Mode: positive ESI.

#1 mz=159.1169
67.0549 / 1 C5H7+
91.0548 / 3 C7H7+
105.0703 / 14 C8H9+
115.0544 / 1 C9H7+
117.0702 / 11 C9H9+
119.0858 / 7 C9H11+
129.0701 / 8 C10H9+
130.0781 / 4 C10H10+•
131.0857 / 24 C10H11+
141.0183 / 2
142.0773 / 1
144.0935 / 19 C11H12+•
157.1015 / 4
159.1169 / 100 C12H15+ (precursor)
Assignment: Composition C12H15+; not identified further. Estimated probability 1.00. CE 27.5.

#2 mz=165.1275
67.0551 / 35 C5H7+
69.0343 / 6 C4H5O+
79.0550 / 30 C6H7+
81.0706 / 74 C6H9+
83.0497 / 9 C5H7O+
91.0548 / 52 C7H7+
93.0705 / 36 C7H9+
95.0497 / 17 C6H7O+
95.0861 / 20 C7H11+
97.0653 / 7 C6H9O+
105.0703 / 63 C8H9+
107.0859 / 24 C8H11+
109.0652 / 14 C7H9O+
109.1018 / 10 C8H13+
119.0194 / 12
119.0494 / 31
119.0859 / 63 C9H11+
121.1015 / 63 C9H13+
123.0807 / 8 C8H11O+
123.1172 / 10 C9H15+
137.0301 / 7
137.0605 / 5
137.0964 / 14 C9H13O+
142.0348 / 11
147.0442 / 62
147.1169 / 100 C11H15+
160.0466 / 6
165.1276 / 93 C11H17O+ (precursor)
Assignment: Composition C11H17O+; not identified further. Estimated probability 1.00. CE 27.5.

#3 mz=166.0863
103.0547 / 9 C8H7+
120.0810 / 100 C8H10N+
Assignment: Phenylalanine, C9H11NO2, [M+H]+, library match (level 2). SMILES NC(Cc1ccccc1)C(=O)O. CE 27.5.

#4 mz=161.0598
79.0549 / 15 C6H7+
81.0706 / 5
91.0548 / 11 C7H7+
103.0547 / 19 C8H7+
105.0703 / 100 C8H9+
115.0545 / 19 C9H7+
118.0416 / 12 C8H6O+•
119.0858 / 38
133.0649 / 44 C9H9O+
133.1013 / 13
161.0599 / 19 C10H9O2+ (precursor)
Assignment: Composition C10H9O2+; not identified further. Estimated probability 1.00. CE 27.5.
Structure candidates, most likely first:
  2-Methoxycinnamic acid, COc1ccccc1C=CC(=O)O as [M+H-H2O]+ (0.35)
  6-Methylcoumarin, Cc1ccc2oc(=O)ccc2c1 as [M+H]+ (0.03)
  none of these (0.62)

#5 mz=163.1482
55.0551 / 9 C4H7+
57.0708 / 8 C4H9+
69.0707 / 32 C5H9+
79.0549 / 23 C6H7+
81.0706 / 14 C6H9+
83.0862 / 8 C6H11+
89.0392 / 12
91.0548 / 20 C7H7+
93.0705 / 42 C7H9+
95.0497 / 14
95.0861 / 12 C7H11+
103.0547 / 39
105.0703 / 26 C8H9+
107.0496 / 12
107.0859 / 100 C8H11+
117.0338 / 8
117.0702 / 12
119.0859 / 11 C9H11+
121.0652 / 8
121.1014 / 72 C9H13+
131.0493 / 52
133.0286 / 12
135.0442 / 33
135.0806 / 8
135.1170 / 32 C10H15+
145.0285 / 8
145.1012 / 33
163.1482 / 40 C12H19+ (precursor)
Assignment: Composition C12H19+; not identified further. Estimated probability 1.00. CE 27.5.

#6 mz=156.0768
67.0551 / 8 C5H7+
70.9587 / 7
72.9379 / 11
74.0971 / 15
82.0659 / 6 C5H8N+
84.0450 / 8 C4H6NO+
84.0818 / 6 C5H10N+
88.1115 / 5
88.9693 / 5
95.0499 / 8
98.0480 / 100
110.0240 / 11 C5H4NO2+
110.0602 / 9
110.0721 / 8 C5H8N3+
111.0445 / 9
112.0876 / 5 C5H10N3+
114.0554 / 11 C5H8NO2+
114.0664 / 22 C4H8N3O+
128.0712 / 7
130.0632 / 17
138.0552 / 15
138.0660 / 11 C6H8N3O+
139.0746 / 49 C6H9N3O+•
140.0260 / 6
141.0529 / 6
142.0782 / 10
150.9692 / 36
156.0805 / 13
Assignment: Ion C6H10N3O2+, likely [M+H]+ of C6H9N3O2; structure open. Estimated probability 0.97. CE 27.5.
Structure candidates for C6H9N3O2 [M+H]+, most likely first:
  histidine, NC(Cc1c[nH]cn1)C(=O)O (0.07)
  1-hydroxy-3-methoxy-5-methylpyrazin-2-imine, COc1nc(C)cn(O)c1=N (0.05)
  1-hydroxy-3-methoxy-5-methylpyridazin-4-imine, COc1nn(O)cc(C)c1=N (0.03)
  none of these (0.85)

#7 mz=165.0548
91.0549 / 17 C7H7+
119.0495 / 41 C8H7O+
147.0442 / 100 C9H7O2+
Assignment: [M+H]+ of p-coumaric acid (C9H8O3); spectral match. O=C(O)C=Cc1ccc(O)cc1 The spectrum does not separate it from 3-hydroxycinnamic acid (O=C(O)C=Cc1cccc(O)c1). CE 27.5.

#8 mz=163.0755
79.0549 / 14 C6H7+
89.0392 / 7 C7H5+
91.0548 / 13 C7H7+
93.0705 / 6 C7H9+
95.0497 / 8 C6H7O+
103.0547 / 75 C8H7+
105.0703 / 11 C8H9+
107.0496 / 100 C7H7O+
107.0859 / 8 C8H11+
115.0546 / 10 C9H7+
117.0338 / 7 C8H5O+
117.0701 / 6 C9H9+
120.0570 / 9
122.0714 / 4
131.0493 / 74 C9H7O+
133.0285 / 5 C8H5O2+
135.0442 / 20 C8H7O2+
135.0805 / 22 C9H11O+
145.0287 / 6
145.1012 / 4
148.0519 / 5
163.0755 / 40 C10H11O2+ (precursor)
Assignment: Composition C10H11O2+; not identified further. Estimated probability 1.00. CE 27.5.

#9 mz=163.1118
53.0394 / 7 C4H5+
55.0186 / 6 C3H3O+
67.0550 / 7 C5H7+
79.0551 / 31 C6H7+
81.0706 / 40 C6H9+
89.0392 / 24 C7H5+
91.0548 / 15 C7H7+
93.0705 / 50 C7H9+
95.0498 / 11 C6H7O+
103.0548 / 31 C8H7+
105.0703 / 19 C8H9+
107.0496 / 12 C7H7O+
107.0860 / 28 C8H11+
109.0652 / 11 C7H9O+
117.0339 / 20
117.0703 / 11 C9H9+
119.0859 / 23 C9H11+
121.0649 / 8 C8H9O+
121.1015 / 48 C9H13+
127.0759 / 12
131.0493 / 45
133.0285 / 7
135.0444 / 50
135.0805 / 10 C9H11O+
135.1171 / 9 C10H15+
145.0287 / 21
145.1013 / 69 C11H13+
163.1119 / 100 C11H15O+ (precursor)
Assignment: Composition C11H15O+; not identified further. Estimated probability 1.00. CE 27.5.

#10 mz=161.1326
55.0550 / 5 C4H7+
67.0550 / 10 C5H7+
69.0707 / 7 C5H9+
70.0391 / 5
79.0297 / 5
79.0549 / 13 C6H7+
81.0706 / 49 C6H9+
91.0548 / 41 C7H7+
93.0452 / 4
93.0705 / 32 C7H9+
95.0859 / 4 C7H11+
105.0704 / 95 C8H9+
107.0861 / 6 C8H11+
117.0700 / 4 C9H9+
119.0859 / 80 C9H11+
120.0560 / 25
121.0641 / 20
133.1014 / 44 C10H13+
134.0713 / 7
138.0662 / 5
161.1327 / 100 C12H17+ (precursor)
Assignment: Composition C12H17+; not identified further. Estimated probability 0.99. CE 27.5.

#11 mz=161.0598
55.0188 / 5 C3H3O+
79.0549 / 17 C6H7+
91.0548 / 5 C7H7+
103.0547 / 19 C8H7+
105.0703 / 100 C8H9+
115.0546 / 25 C9H7+
118.0417 / 15 C8H6O+•
131.0494 / 5 C9H7O+
133.0649 / 55 C9H9O+
143.0603 / 5
161.0599 / 16 C10H9O2+ (precursor)
Assignment: Composition C10H9O2+; not identified further. Estimated probability 1.00. CE 27.5.
Structure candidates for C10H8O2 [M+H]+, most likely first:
  Viburtinal, Cc1cocc2c(C=O)ccc1-2 (0.09)
  3-methyl-1-benzofuran-7-carbaldehyde, Cc1coc2c(C=O)cccc12 (0.04)
  none of these (0.87)

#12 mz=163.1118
67.0551 / 8 C5H7+
79.0549 / 30 C6H7+
81.0706 / 41 C6H9+
89.0392 / 8 C7H5+
91.0548 / 15 C7H7+
93.0704 / 49 C7H9+
95.0497 / 14 C6H7O+
103.0547 / 25 C8H7+
105.0703 / 19 C8H9+
107.0496 / 17 C7H7O+
107.0860 / 22 C8H11+
109.0652 / 15 C7H9O+
117.0338 / 9
117.0703 / 11 C9H9+
119.0858 / 23 C9H11+
121.0650 / 5 C8H9O+
121.1014 / 52 C9H13+
127.0755 / 14
130.0779 / 6
131.0493 / 31
133.0285 / 7
135.0442 / 26
135.0804 / 9 C9H11O+
135.1171 / 8 C10H15+
136.0759 / 14
145.0285 / 8
145.1012 / 75 C11H13+
163.1117 / 100 C11H15O+ (precursor)
Assignment: Composition C11H15O+; not identified further. Estimated probability 1.00. CE 27.5.

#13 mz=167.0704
55.0551 / 1 C4H7+
67.0551 / 2 C5H7+
69.0707 / 2 C5H9+
78.0471 / 11 C6H6+•
79.0549 / 5 C6H7+
81.0705 / 3 C6H9+
83.0500 / 1 C5H7O+
91.0551 / 1 C7H7+
93.0704 / 4 C7H9+
95.0497 / 3 C6H7O+
95.0861 / 2 C7H11+
105.0338 / 1 C7H5O+
106.0417 / 4 C7H6O+•
107.0496 / 3 C7H7O+
107.0860 / 5
109.0287 / 2 C6H5O2+
109.0651 / 1 C7H9O+
121.0167 / 2
121.1013 / 5
123.0443 / 21 C7H7O2+
124.0522 / 7 C7H8O2+•
134.0364 / 1
144.0323 / 2
149.0237 / 2
149.0961 / 1
151.0389 / 4 C8H7O3+
152.0470 / 5 C8H8O3+•
167.0704 / 100 C9H11O3+ (precursor)
Assignment: Composition C9H11O3+; not identified further. Estimated probability 1.00. CE 27.5.

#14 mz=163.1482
53.0395 / 10 C4H5+
57.0708 / 5 C4H9+
67.0549 / 5 C5H7+
69.0707 / 20 C5H9+
79.0549 / 24 C6H7+
81.0706 / 35 C6H9+
83.0863 / 6 C6H11+
91.0548 / 14 C7H7+
93.0704 / 37 C7H9+
95.0497 / 19
95.0861 / 21 C7H11+
100.0247 / 12
103.0548 / 7
105.0340 / 14
105.0704 / 10 C8H9+
107.0859 / 100 C8H11+
117.0701 / 8
118.0352 / 12
119.0859 / 5 C9H11+
121.0648 / 5
121.1014 / 37 C9H13+
131.0494 / 10
133.0285 / 29
135.0443 / 27
135.0801 / 5
135.1169 / 16 C10H15+
145.1011 / 8
163.1483 / 73 C12H19+ (precursor)
Assignment: Composition C12H19+; not identified further. Estimated probability 1.00. CE 27.5.

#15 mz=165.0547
56.0504 / 5
68.0503 / 7
81.0454 / 9
82.0657 / 5
83.0247 / 19
83.0610 / 19
85.0767 / 5
91.0549 / 22 C7H7+
95.0609 / 5
97.0766 / 9
98.0718 / 7
107.0608 / 7
109.0765 / 6
111.0799 / 5
111.0919 / 4
119.0495 / 55 C8H7O+
121.0763 / 5
122.0717 / 13
123.0797 / 11
123.0917 / 6
124.0510 / 6
124.0871 / 30
125.0951 / 8
138.1030 / 7
147.0441 / 100 C9H7O2+
148.0869 / 13
Assignment: Composition C9H9O3+; not identified further. Estimated probability 1.00. CE 27.5.

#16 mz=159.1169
67.0550 / 1 C5H7+
76.9337 / 2
91.0548 / 5 C7H7+
97.0653 / 3
105.0703 / 9 C8H9+
115.0544 / 2 C9H7+
116.0626 / 1
117.0702 / 11 C9H9+
117.9600 / 2
119.0858 / 9 C9H11+
128.0622 / 1
129.0701 / 9 C10H9+
130.0782 / 3 C10H10+•
131.0857 / 21 C10H11+
132.0891 / 1
135.9703 / 1
141.0182 / 2
142.0780 / 1
143.0854 / 1 C11H11+
144.0935 / 21 C11H12+•
157.1015 / 3
159.1169 / 100 C12H15+ (precursor)
Assignment: Composition C12H15+; not identified further. Estimated probability 1.00. CE 27.5.

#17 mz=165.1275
67.0551 / 35 C5H7+
69.0343 / 6 C4H5O+
79.0550 / 30 C6H7+
81.0706 / 74 C6H9+
83.0497 / 9 C5H7O+
91.0548 / 52 C7H7+
93.0705 / 36 C7H9+
95.0497 / 17 C6H7O+
95.0861 / 20 C7H11+
97.0653 / 7 C6H9O+
105.0703 / 63 C8H9+
107.0859 / 24 C8H11+
109.0652 / 14 C7H9O+
109.1018 / 10 C8H13+
119.0194 / 12
119.0494 / 31
119.0859 / 63 C9H11+
121.1015 / 63 C9H13+
123.0807 / 8 C8H11O+
123.1172 / 10 C9H15+
137.0301 / 7
137.0605 / 5
137.0964 / 14 C9H13O+
142.0348 / 11
147.0442 / 62
147.1169 / 100 C11H15+
160.0466 / 6
165.1276 / 93 C11H17O+ (precursor)
Assignment: Composition C11H17O+; not identified further. Estimated probability 1.00. CE 27.5.

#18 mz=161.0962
69.0343 / 6 C4H5O+
79.0549 / 3 C6H7+
91.0549 / 5 C7H7+
93.0706 / 2 C7H9+
103.0548 / 3 C8H7+
105.0704 / 30 C8H9+
115.0546 / 4 C9H7+
118.0418 / 2
119.0859 / 9 C9H11+
128.0623 / 4 C10H8+•
131.0494 / 1 C9H7O+
131.0854 / 1 C10H11+
133.0650 / 9 C9H9O+
133.1014 / 9 C10H13+
143.0856 / 7 C11H11+
145.0652 / 2 C10H9O+
146.0728 / 4 C10H10O+•
159.0807 / 4
161.0962 / 100 C11H13O+ (precursor)
Assignment: Composition C11H13O+; not identified further. Estimated probability 1.00. CE 27.5.

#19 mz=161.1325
55.0551 / 7 C4H7+
69.0706 / 7 C5H9+
79.0549 / 6 C6H7+
81.0706 / 8 C6H9+
91.0548 / 17 C7H7+
93.0704 / 7 C7H9+
105.0703 / 87 C8H9+
117.0701 / 5 C9H9+
119.0858 / 100 C9H11+
131.0856 / 5 C10H11+
133.0650 / 5
133.1013 / 46 C10H13+
146.0727 / 4
161.1326 / 96 C12H17+ (precursor)
Assignment: Composition C12H17+; not identified further. Estimated probability 0.99. CE 27.5.

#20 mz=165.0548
91.0549 / 18 C7H7+
119.0495 / 39 C8H7O+
147.0442 / 100 C9H7O2+
Assignment: Putatively p-coumaric acid (C9H8O3, [M+H]+): c1cc(C=CC(=O)O)ccc1O The isomer 3-hydroxycinnamic acid (O=C(O)C=Cc1cccc(O)c1) fits about as well. CE 27.5.

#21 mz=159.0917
56.9656 / 4
98.9758 / 7
115.0545 / 25 C9H7+
116.9861 / 11
117.0576 / 10 C8H7N+•
118.0655 / 8 C8H8N+
130.0652 / 24 C9H8N+
131.0683 / 4
132.0808 / 86 C9H10N+
134.9965 / 11
142.0651 / 54 C10H8N+
159.0917 / 100 C10H11N2+ (precursor)
Assignment: Composition C10H11N2+; not identified further. Estimated probability 1.00. CE 27.5.

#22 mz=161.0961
67.0552 / 2 C5H7+
69.0342 / 4 C4H5O+
69.0707 / 2 C5H9+
79.0551 / 3 C6H7+
81.0707 / 3 C6H9+
91.0548 / 11 C7H7+
93.0705 / 5 C7H9+
105.0703 / 41 C8H9+
117.0704 / 2 C9H9+
119.0858 / 21 C9H11+
121.0651 / 11 C8H9O+
128.0622 / 4 C10H8+•
131.0494 / 2 C9H7O+
131.0856 / 2 C10H11+
133.0650 / 4 C9H9O+
133.1013 / 27 C10H13+
143.0858 / 7 C11H11+
145.0647 / 3 C10H9O+
146.0727 / 19 C10H10O+•
161.0962 / 100 C11H13O+ (precursor)
Assignment: Composition C11H13O+; not identified further. Estimated probability 1.00. CE 27.5.

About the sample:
Species named by the depositors: Solidago canadensis
MS platform: Q Exactive
Data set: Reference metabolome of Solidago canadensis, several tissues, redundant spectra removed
